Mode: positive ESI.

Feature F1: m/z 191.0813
MAJOR [10-100%]: 147.0548 [C8H7N2O+ (C2H4O lost)], 191.0821 [C10H11N2O2+ (precursor)]
MINOR [0-10%]: 145.1007, 163.0752, 173.1068
Interpretation: Composition C10H11N2O2+; not identified further. Retention time: 3.1 min.
Possible structures for C10H10N2O2 [M+H]+ (probability): 3-(2-Hydroxyethyl)quinazolin-4(3H)-one, O=c1c2ccccc2ncn1CCO 22%; something else 78%

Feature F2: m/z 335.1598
MAJOR [10-100%]: 303.1325 [C16H19N2O4+ (CH4O lost)], 317.1490 [C17H21N2O4+ (H2O lost)], 335.1601 [C17H23N2O5+ (precursor)]
MINOR [0-10%]: 275.1030, 275.1406, 289.1174, 303.1008, 317.1134, 317.1861
Interpretation: Composition C17H23N2O5+; not identified further. Retention time: 3.3 min.

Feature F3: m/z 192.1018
MAJOR [10-100%]: 192.1019 [C11H14NO2+ (precursor)]
MINOR [0-10%]: 136.0751 [C8H10NO+ (C3H4O lost)], 164.0693 [C9H10NO2+ (C2H4 lost)], 164.1062 [C10H14NO+ (CO lost)], 174.0898 [C11H12NO+ (H2O lost)]
Interpretation: Composition C11H14NO2+; not identified further. Retention time: 3.4 min.

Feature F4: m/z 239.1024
MAJOR [10-100%]: 178.0856 [C10H12NO2+ (CH3NO2 lost)], 207.0759 [C10H11N2O3+ (CH4O lost)], 211.1110, 221.0918 [C11H13N2O3+ (H2O lost)], 222.0752 [C11H12NO4+ (NH3 lost)], 230.1819, 239.1045 [C11H15N2O4+ (precursor)]
MINOR [0-10%]: 89.0592 [C4H9O2+], 133.0852, 137.0593 [C8H9O2+], 161.0708 [C9H9N2O+ (C2H6O3 lost)], 165.0905 [C10H13O2+ (CH2N2O2 lost)], 179.0691 [C10H11O3+ (CH4N2O lost)], 179.0803 [C9H11N2O2+ (C2H4O2 lost)], 179.1051, 183.1157, 193.0851, 193.1004, 193.1216, 194.0799 [C10H12NO3+ (CH3NO lost)], 195.1142, 197.0946, 207.1128, 208.0597 [C10H10NO4+ (CH5N lost)], 211.0736, 211.1481, 221.1157, 221.1314
Interpretation: Composition C11H15N2O4+; not identified further. Retention time: 3.7 min.

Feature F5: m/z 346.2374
MAJOR [10-100%]: 346.2378 [C21H32NO3+ (precursor)]
MINOR [0-10%]: 190.1218 [C12H16NO+], 245.1765 [C16H23NO+•]
Interpretation: Composition C21H32NO3+; not identified further. Retention time: 4.1 min.

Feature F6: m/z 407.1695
MAJOR [10-100%]: 389.1566 [C21H25O7+ (H2O lost)], 407.1658 [C21H27O8+ (precursor)]
MINOR [0-10%]: 177.0905 [C11H13O2+], 227.1057 [C15H15O2+], 255.1366 [C17H19O2+], 259.1314 [C16H19O3+], 269.1165 [C17H17O3+], 283.1314 [C18H19O3+], 287.1265 [C17H19O4+], 297.1470 [C19H21O3+], 301.1414 [C18H21O4+], 311.1275 [C19H19O4+ (C2H8O4 lost)], 315.1222 [C18H19O5+ (C3H8O3 lost)], 315.1578 [C19H23O4+ (C2H4O4 lost)], 325.1407 [C20H21O4+ (CH6O4 lost)], 329.1373 [C19H21O5+ (C2H6O3 lost)], 343.1537 [C20H23O5+ (CH2O2 + H2O lost)], 345.1656, 347.1110 [C18H19O7+ (C3H8O lost)], 347.1482 [C19H23O6+ (C2H4O2 lost)], 357.1331 [C20H21O6+ (CH6O2 lost)], 361.1640 [C20H25O6+ (CH2O2 lost)], 363.1392, 371.1456 [C21H23O6+ (2 H2O lost)], 371.1832, 375.1053, 375.1503, 389.1940
Interpretation: Likely formula C21H26O8 ([M+H]+, ion C21H27O8+). Retention time: 5.1 min.

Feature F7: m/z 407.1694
MAJOR [10-100%]: 375.1397 [C20H23O7+ (CH4O lost)], 389.1561 [C21H25O7+ (H2O lost)], 407.1652 [C21H27O8+ (precursor)]
MINOR [0-10%]: 241.1219 [C16H17O2+], 255.1382 [C17H19O2+], 269.1156 [C17H17O3+], 283.1329 [C18H19O3+], 287.1269 [C17H19O4+], 297.1472 [C19H21O3+], 301.1421 [C18H21O4+], 311.1260 [C19H19O4+ (C2H8O4 lost)], 311.1625 [C20H23O3+ (CH4O5 lost)], 315.1215 [C18H19O5+ (C3H8O3 lost)], 315.1572 [C19H23O4+ (C2H4O4 lost)], 319.1526 [C18H23O5+ (C3H4O3 lost)], 329.1369 [C19H21O5+ (C2H6O3 lost)], 329.1740 [C20H25O4+ (CH2O4 lost)], 343.1532 [C20H23O5+ (CH2O2 + H2O lost)], 343.1888, 345.1664 [C20H25O5+ (CH2O3 lost)], 347.1476 [C19H23O6+ (C2H4O2 lost)], 357.1317 [C20H21O6+ (CH6O2 lost)], 361.1642 [C20H25O6+ (CH2O2 lost)], 363.1392, 363.1783 [C20H27O6+ (CO2 lost)], 371.1444, 371.1874, 389.2018
Interpretation: Likely formula C21H26O8 ([M+H]+, ion C21H27O8+). Retention time: 5.6 min.

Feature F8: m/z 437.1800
MAJOR [10-100%]: 419.1664 [C22H27O8+ (H2O lost)], 437.1777 [C22H29O9+ (precursor)]
MINOR [0-10%]: 137.0600 [C8H9O2+], 151.0756 [C9H11O2+], 205.0855 [C12H13O3+], 257.1182, 271.1342, 283.1329 [C18H19O3+], 295.1327 [C19H19O3+], 299.1278 [C18H19O4+], 299.1642 [C19H23O3+], 313.1442 [C19H21O4+], 317.1401, 331.1552 [C19H23O5+], 341.1378 [C20H21O5+ (C2H8O4 lost)], 341.1738 [C21H25O4+ (CH4O5 lost)], 355.1541 [C21H23O5+ (CH6O4 lost)], 359.1507, 373.1656 [C21H25O6+ (CH2O2 + H2O lost)], 375.1410 [C20H23O7+ (C2H6O2 lost)], 375.1780 [C21H27O6+ (CH2O3 lost)], 377.1646, 387.1445 [C21H23O7+ (CH6O2 lost)], 391.1759 [C21H27O7+ (CH2O2 lost)], 393.1883 [C21H29O7+ (CO2 lost)], 401.1574 [C22H25O7+ (2 H2O lost)], 401.1969, 405.1508 [C21H25O8+ (CH4O lost)]
Interpretation: Composition C22H29O9+; not identified further. Retention time: 5.7 min.
Possible structures for C22H28O9 [M+H]+ (probability): holocanthone, CC(=O)OC1C(=O)OC2CC3C(C)=CC(=O)C(O)C3(C)C3C4(O)OCC23C1C(C)C4O 19%; something else 81%

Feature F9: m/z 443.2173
MAJOR [10-100%]: 116.0701 [C5H10NO2+], 173.0954 [C12H13O+], 234.1117 [C13H16NO3+], 401.2054 [C22H29N2O5+ (C2H2O lost)], 425.2040 [C24H29N2O5+ (H2O lost)]
MINOR [0-10%]: 135.0797, 161.0953 [C11H13O+], 383.1851
Interpretation: Composition C24H31N2O6+; not identified further. Likely class: Benzene and substituted derivatives. Retention time: 6.4 min.

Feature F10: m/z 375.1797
MAJOR [10-100%]: 357.1670 [C21H25O5+ (H2O lost)], 375.1763 [C21H27O6+ (precursor)]
MINOR [0-10%]: 227.1057 [C15H15O2+], 255.1366 [C17H19O2+], 269.1162 [C17H17O3+], 269.1530 [C18H21O2+], 283.1324 [C18H19O3+ (C3H8O3 lost)], 283.1645, 287.1276 [C17H19O4+ (C4H8O2 lost)], 287.1637 [C18H23O3+ (C3H4O3 lost)], 297.1468 [C19H21O3+ (C2H6O3 lost)], 301.1428 [C18H21O4+ (C3H6O2 lost)], 301.1782 [C19H25O3+ (C2H2O3 lost)], 311.1626 [C20H23O3+ (CH2O2 + H2O lost)], 311.1987, 315.1219 [C18H19O5+ (C3H8O lost)], 315.1579 [C19H23O4+ (C2H4O2 lost)], 325.1413 [C20H21O4+ (CH6O2 lost)], 329.1370 [C19H21O5+ (C2H6O lost)], 329.1729 [C20H25O4+ (CH2O2 lost)], 329.2097, 331.1497, 339.1578 [C21H23O4+ (2 H2O lost)], 339.1939, 343.1152, 343.1523 [C20H23O5+ (CH4O lost)], 357.1295, 357.2045
Interpretation: Composition C21H27O6+; not identified further. Retention time: 6.6 min.

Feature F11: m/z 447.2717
MAJOR [10-100%]: 235.1295 [C12H20NaO3+]
MINOR [0-10%]: 121.0999, 133.0999, 159.1158, 177.0898, 231.0989, 259.1277, 265.1210, 343.1495, 369.1647, 371.1808, 373.1588, 415.1673, 429.1835, 429.2241
Interpretation: Composition C24H40NaO6+; not identified further. Retention time: 7.5 min.

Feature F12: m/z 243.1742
MAJOR [10-100%]: 243.1736 [C17H23O+ (precursor)]
MINOR [0-10%]: 119.0845 [C9H11+], 121.1002 [C9H13+], 133.1005 [C10H13+], 145.1006 [C11H13+ (C6H10O lost)], 159.0806 [C11H11O+ (C6H12 lost)], 159.1156 [C12H15+ (C5H8O lost)], 169.1001 [C13H13+ (C4H10O lost)], 171.1161 [C13H15+ (C4H8O lost)], 173.0957 [C12H13O+ (C5H10 lost)], 173.1315 [C13H17+ (C4H6O lost)], 183.1163 [C14H15+ (C3H8O lost)], 185.1316 [C14H17+ (C3H6O lost)], 187.1120 [C13H15O+ (C4H8 lost)], 187.1467 [C14H19+ (C3H4O lost)], 197.0950, 197.1318 [C15H17+ (C2H6O lost)], 199.1108 [C14H15O+ (C3H8 lost)], 199.1475 [C15H19+ (C2H4O lost)], 201.0895, 201.1261 [C14H17O+ (C3H6 lost)], 211.1100, 215.1046, 215.1418 [C15H19O+ (C2H4 lost)], 215.1782 [C16H23+ (CO lost)], 225.0901, 225.1261, 225.1615 [C17H21+ (H2O lost)]
Interpretation: Composition C17H23O+; not identified further. Retention time: 9.6 min.

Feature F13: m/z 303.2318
MAJOR [10-100%]: 163.1112 [C11H15O+], 179.1061 [C11H15O2+], 203.1424 [C14H19O+], 219.1737 [C15H23O+ (C5H8O lost)], 235.1686 [C15H23O2+ (C5H8 lost)], 303.2308 [C20H31O2+ (precursor)]
MINOR [0-10%]: 57.0695 [C4H9+], 69.0695 [C5H9+], 97.0643 [C6H9O+], 107.0486 [C7H7O+], 123.0437, 147.0799 [C10H11O+], 173.0957, 191.1061 [C12H15O2+], 229.1579, 243.1365, 247.0959, 247.1685 [C16H23O2+ (C4H8 lost)], 259.2038, 271.1327, 271.1679, 273.2204 [C19H29O+ (CH2O lost)], 275.1997, 285.1881, 285.2193 [C20H29O+ (H2O lost)]
Interpretation: Composition C20H31O2+; not identified further. Retention time: 9.8 min.

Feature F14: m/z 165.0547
MAJOR [10-100%]: 123.0436 [C7H7O2+ (C2H2O lost)], 137.0592 [C8H9O2+ (CO lost)], 165.0542 [C9H9O3+ (precursor)]
MINOR [0-10%]: 137.0956
Interpretation: Composition C9H9O3+; not identified further. Retention time: 10.1 min.

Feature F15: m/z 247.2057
MAJOR [10-100%]: 191.1426 [C13H19O+ (C4H8 lost)], 247.2050 [C17H27O+ (precursor)]
MINOR [0-10%]: 123.1167 [C9H15+], 124.0865, 135.1164 [C10H15+], 149.1323 [C11H17+ (C6H10O lost)], 163.1473 [C12H19+ (C5H8O lost)], 173.1327 [C13H17+ (C4H10O lost)], 177.1266 [C12H17O+ (C5H10 lost)], 187.1478 [C14H19+ (C3H8O lost)], 191.1760, 205.1220, 205.1582 [C14H21O+ (C3H6 lost)], 229.1947 [C17H25+ (H2O lost)]
Interpretation: Composition C17H27O+; not identified further. Retention time: 10.2 min.

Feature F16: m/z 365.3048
MAJOR [10-100%]: 153.0904 [C9H13O2+], 197.1528 [C12H21O2+], 309.2412 [C19H33O3+ (C4H8 lost)]
MINOR [0-10%]: 169.1580, 291.2308 [C19H31O2+ (C4H10O lost)], 347.2934, 365.3041 [C23H41O3+ (precursor)]
Interpretation: Likely formula C23H40O3 ([M+H]+, ion C23H41O3+). Retention time: 10.5 min.

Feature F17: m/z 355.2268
MAJOR [10-100%]: 243.1007 [C15H15O3+], 271.1685 [C18H23O2+ (C5H8O lost)], 299.1632 [C19H23O3+ (C4H8 lost)], 325.2150 [C22H29O2+ (CH2O lost)], 355.2250 [C23H31O3+ (precursor)]
MINOR [0-10%]: 57.0696, 91.0567, 193.1011, 215.1062, 229.1578, 257.1163, 257.1515, 269.1524 [C18H21O2+ (C5H10O lost)], 281.1532, 299.1963, 313.2146, 337.1877
Interpretation: Composition C23H31O3+; not identified further. Retention time: 10.6 min.

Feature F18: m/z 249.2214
MAJOR [10-100%]: 123.0799 [C8H11O+], 249.2219 [C17H29O+ (precursor)]
MINOR [0-10%]: 71.0850 [C5H11+], 85.1007 [C6H13+], 95.0850 [C7H11+], 137.0958 [C9H13O+], 151.1112 [C10H15O+ (C7H14 lost)], 193.1220, 207.2101 [C15H27+ (C2H2O lost)], 231.2094 [C17H27+ (H2O lost)]
Interpretation: Composition C17H29O+; not identified further. Retention time: 10.8 min.

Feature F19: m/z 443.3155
MAJOR [10-100%]: 151.1111 [C10H15O+], 235.1684 [C15H23O2+]
MINOR [0-10%]: 95.0849, 109.1006, 121.1006 [C9H13+], 123.1162, 139.0747, 153.0904 [C9H13O2+], 163.1475 [C12H19+], 191.1423, 209.1521, 355.2271
Interpretation: Composition C28H43O4+; not identified further. Retention time: 10.8 min.

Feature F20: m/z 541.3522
MAJOR [10-100%]: 57.0701 [C4H9+], 177.0901 [C11H13O2+], 233.1528 [C15H21O2+], 271.0956 [C16H15O4+], 295.1319 [C19H19O3+], 313.1422 [C19H21O4+], 327.1578 [C20H23O4+], 345.1685 [C20H25O5+], 351.1942 [C23H27O3+], 355.2252 [C23H31O3+], 369.2046 [C23H29O4+], 383.2201 [C24H31O4+], 401.2306 [C24H33O5+], 425.2668 [C27H37O4+], 429.2252 [C25H33O6+], 439.2825 [C28H39O4+], 485.2879 [C29H41O6+ (C4H8 lost)], 541.3581
MINOR [0-10%]: 89.0592, 133.0854, 163.1111 [C11H15O+], 219.1738 [C15H23O+], 257.0796 [C15H13O4+], 267.1367 [C18H19O2+], 285.1471 [C18H21O3+], 323.1995 [C22H27O2+], 341.2091 [C22H29O3+], 457.2934 [C28H41O5+ (C5H8O lost)]
Interpretation: Likely formula C33H48O6 ([M+H]+, ion C33H49O6+). Retention time: 10.9 min.

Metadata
Source given for the study: environmental samples
Instrument: LTQ Orbitrap Elite
Sample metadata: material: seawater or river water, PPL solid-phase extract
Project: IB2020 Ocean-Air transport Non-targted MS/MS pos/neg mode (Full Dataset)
